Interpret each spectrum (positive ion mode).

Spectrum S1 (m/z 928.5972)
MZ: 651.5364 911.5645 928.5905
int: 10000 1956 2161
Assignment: The ion is C49H87NO13P+. Confidence 1.00. It comes off at 5.8 min.
Peaks: 928.5905 = precursor; 911.5645 = C49H84O13P+ (NH3 lost)

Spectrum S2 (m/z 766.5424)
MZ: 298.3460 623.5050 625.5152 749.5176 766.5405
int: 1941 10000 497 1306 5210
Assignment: Lipid PE 38:5 (C43H76NO8P, [M+H]+); chains and positions are not fixed. Confidence 0.90. It comes off at 5.7 min.
Peaks: 766.5405 = precursor; 623.5050 = C41H67O4+; 298.3460 = C20H44N+

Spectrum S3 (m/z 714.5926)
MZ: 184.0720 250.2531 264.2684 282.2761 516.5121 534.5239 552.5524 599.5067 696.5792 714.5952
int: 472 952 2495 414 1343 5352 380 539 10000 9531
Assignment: Formula only (level 4): C41H79NO8, [M+H]+. It comes off at 6.5 min.
Peaks: 696.5792 = C41H78NO7+ (H2O lost); 534.5239 = C35H68NO2+; 516.5121 = C35H66NO+; 264.2684 = C18H34N+; 250.2531 = C17H32N+

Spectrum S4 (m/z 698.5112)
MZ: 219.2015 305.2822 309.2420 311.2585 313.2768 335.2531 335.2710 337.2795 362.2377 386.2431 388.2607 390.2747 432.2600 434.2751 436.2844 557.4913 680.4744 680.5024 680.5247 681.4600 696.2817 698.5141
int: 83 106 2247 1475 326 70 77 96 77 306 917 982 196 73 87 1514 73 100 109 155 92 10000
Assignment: Ion C39H73NO7P+, likely [M+H]+ of C39H72NO7P; structure open. Confidence 0.96. It comes off at 6.3 min.
Peaks: 698.5141 = precursor; 680.5024 = C39H71NO6P+ (H2O lost); 557.4913 = C37H65O3+; 390.2747 = C20H41NO4P+; 388.2607 = C20H39NO4P+; 386.2431 = C20H37NO4P+; 313.2768 = C22H35N+•; 311.2585 = C19H35O3+; 309.2420 = C19H33O3+; 305.2822 = C21H37O+

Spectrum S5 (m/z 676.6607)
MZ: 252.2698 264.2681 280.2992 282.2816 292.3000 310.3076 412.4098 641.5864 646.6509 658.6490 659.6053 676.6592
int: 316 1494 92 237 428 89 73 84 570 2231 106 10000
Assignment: The ion is C44H86NO3+. Confidence 0.98. It comes off at 8.7 min.
Peaks: 676.6592 = precursor; 658.6490 = C44H84NO2+ (H2O lost); 646.6509 = C43H84NO2+ (CH2O lost); 292.3000 = C20H38N+; 280.2992 = C19H38N+; 264.2681 = C18H34N+

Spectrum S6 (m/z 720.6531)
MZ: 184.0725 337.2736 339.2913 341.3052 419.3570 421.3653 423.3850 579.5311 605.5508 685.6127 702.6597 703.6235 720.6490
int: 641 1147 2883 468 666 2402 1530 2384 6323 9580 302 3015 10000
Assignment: The ion is C45H86NO5+. Confidence 0.99. It comes off at 9.0 min.
Peaks: 720.6490 = precursor; 703.6235 = C45H83O5+ (NH3 lost); 685.6127 = C45H81O4+ (H2O + NH3 lost); 605.5508 = C39H73O4+; 579.5311 = C37H71O4+; 423.3850 = C27H51O3+; 421.3653 = C27H49O3+; 341.3052 = C21H41O3+; 339.2913 = C24H37N+•; 337.2736 = C21H37O3+

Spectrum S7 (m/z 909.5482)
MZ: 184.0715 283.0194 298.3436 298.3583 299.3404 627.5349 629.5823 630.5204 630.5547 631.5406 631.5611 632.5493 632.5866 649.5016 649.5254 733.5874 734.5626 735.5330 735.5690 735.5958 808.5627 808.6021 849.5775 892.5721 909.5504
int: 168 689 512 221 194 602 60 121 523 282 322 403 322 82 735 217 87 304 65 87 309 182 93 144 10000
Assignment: Lipid PI 38:4 (C47H83O13P, [M+Na]+); chains and positions are not fixed. Confidence 0.90. It comes off at 6.1 min.
Peaks: 909.5504 = precursor; 184.0715 = C9H12O4+•

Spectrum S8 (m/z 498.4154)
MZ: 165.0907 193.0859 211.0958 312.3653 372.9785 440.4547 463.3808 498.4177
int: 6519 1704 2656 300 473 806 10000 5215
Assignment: No annotation. It comes off at 5.5 min.

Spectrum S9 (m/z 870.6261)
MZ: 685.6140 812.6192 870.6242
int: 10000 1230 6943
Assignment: The ion is C48H89NO10P+. Confidence 1.00. It comes off at 7.1 min.
Peaks: 870.6242 = precursor; 685.6140 = C45H81O4+

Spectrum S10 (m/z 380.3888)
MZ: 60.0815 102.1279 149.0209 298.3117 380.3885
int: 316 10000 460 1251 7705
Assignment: The ion is C25H50NO+. Confidence 0.97. It comes off at 5.5 min.
Peaks: 380.3885 = precursor; 298.3117 = C19H40NO+ (C6H10 lost); 102.1279 = C6H16N+

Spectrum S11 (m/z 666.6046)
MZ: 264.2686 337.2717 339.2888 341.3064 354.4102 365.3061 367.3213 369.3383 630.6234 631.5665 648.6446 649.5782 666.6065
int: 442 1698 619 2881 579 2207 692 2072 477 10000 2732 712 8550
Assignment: The ion is C41H80NO5+. Confidence 1.00. It comes off at 8.6 min.
Peaks: 666.6065 = precursor; 649.5782 = C41H77O5+ (NH3 lost); 631.5665 = C41H75O4+ (H2O + NH3 lost); 367.3213 = C23H43O3+; 365.3061 = C23H41O3+; 354.4102 = C24H52N+; 339.2888 = C21H39O3+; 337.2717 = C21H37O3+; 264.2686 = C18H34N+

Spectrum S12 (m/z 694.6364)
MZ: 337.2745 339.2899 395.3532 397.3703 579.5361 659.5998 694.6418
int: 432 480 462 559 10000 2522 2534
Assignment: The ion is C43H84NO5+. Confidence 0.97. It comes off at 9.0 min.
Peaks: 659.5998 = C43H79O4+ (H2O + NH3 lost); 395.3532 = C25H47O3+; 339.2899 = C21H39O3+; 337.2745 = C21H37O3+

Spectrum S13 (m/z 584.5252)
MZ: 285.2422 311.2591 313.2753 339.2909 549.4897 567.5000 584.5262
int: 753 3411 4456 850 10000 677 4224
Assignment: The ion is C35H70NO5+. Confidence 1.00. It comes off at 7.5 min.
Peaks: 584.5262 = precursor; 567.5000 = C35H67O5+ (NH3 lost); 549.4897 = C35H65O4+ (H2O + NH3 lost); 339.2909 = C21H39O3+; 313.2753 = C22H35N+•; 311.2591 = C19H35O3+; 285.2422 = C17H33O3+

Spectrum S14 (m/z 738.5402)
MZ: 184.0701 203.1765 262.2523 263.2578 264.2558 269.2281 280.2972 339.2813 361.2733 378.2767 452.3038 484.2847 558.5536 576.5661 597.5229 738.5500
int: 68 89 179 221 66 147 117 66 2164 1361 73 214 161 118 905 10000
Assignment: C42H76NO7P, [M+H]+: PE O-37:5 or an isomer (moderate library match). Only the total of carbons and double bonds is known. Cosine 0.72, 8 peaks. It comes off at 6.9 min.
Peaks: 738.5500 = precursor; 597.5229 = C40H69O3+; 361.2733 = C23H37O3+

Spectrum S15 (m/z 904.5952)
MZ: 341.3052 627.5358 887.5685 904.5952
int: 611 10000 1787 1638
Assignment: The ion is C47H87NO13P+. Likely class: Glycerophospholipids. Confidence 0.99. It comes off at 5.9 min.
Peaks: 904.5952 = precursor; 341.3052 = C21H41O3+

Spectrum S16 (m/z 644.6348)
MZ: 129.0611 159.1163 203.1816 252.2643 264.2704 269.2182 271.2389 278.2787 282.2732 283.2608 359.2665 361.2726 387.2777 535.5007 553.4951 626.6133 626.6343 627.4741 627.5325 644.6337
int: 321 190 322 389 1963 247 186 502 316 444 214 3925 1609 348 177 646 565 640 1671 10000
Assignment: Level 3: Cer 18:1;O2/25:1 | C43H83NO3 | [M+H-H2O]+. It comes off at 8.2 min.
Peaks: 644.6337 = precursor; 283.2608 = C18H35O2+; 159.1163 = C12H15+

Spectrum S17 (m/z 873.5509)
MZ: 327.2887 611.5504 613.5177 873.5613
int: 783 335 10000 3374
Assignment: Ion C46H82O13P+, likely [M+H]+ of C46H81O13P; structure open. Confidence 0.92. It comes off at 5.6 min.
Peaks: 613.5177 = C40H69O4+; 327.2887 = C20H39O3+

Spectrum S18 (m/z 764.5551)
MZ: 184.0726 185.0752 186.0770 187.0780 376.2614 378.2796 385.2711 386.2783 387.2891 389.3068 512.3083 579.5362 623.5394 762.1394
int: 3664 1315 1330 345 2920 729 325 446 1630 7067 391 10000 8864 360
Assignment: The ion is C44H79NO7P+. Confidence 0.93. It comes off at 6.9 min.
Peaks: 623.5394 = C42H71O3+; 387.2891 = C25H39O3+; 378.2796 = C26H36NO+; 184.0726 = C5H15NO4P+

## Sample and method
Sample origin: Mus musculus
Sample metadata: material: dorsal root ganglia; treatment: high-fat diet plus streptozotocin, diet reversed to control; time: 24 weeks of age; strain: C57BL/6
Study: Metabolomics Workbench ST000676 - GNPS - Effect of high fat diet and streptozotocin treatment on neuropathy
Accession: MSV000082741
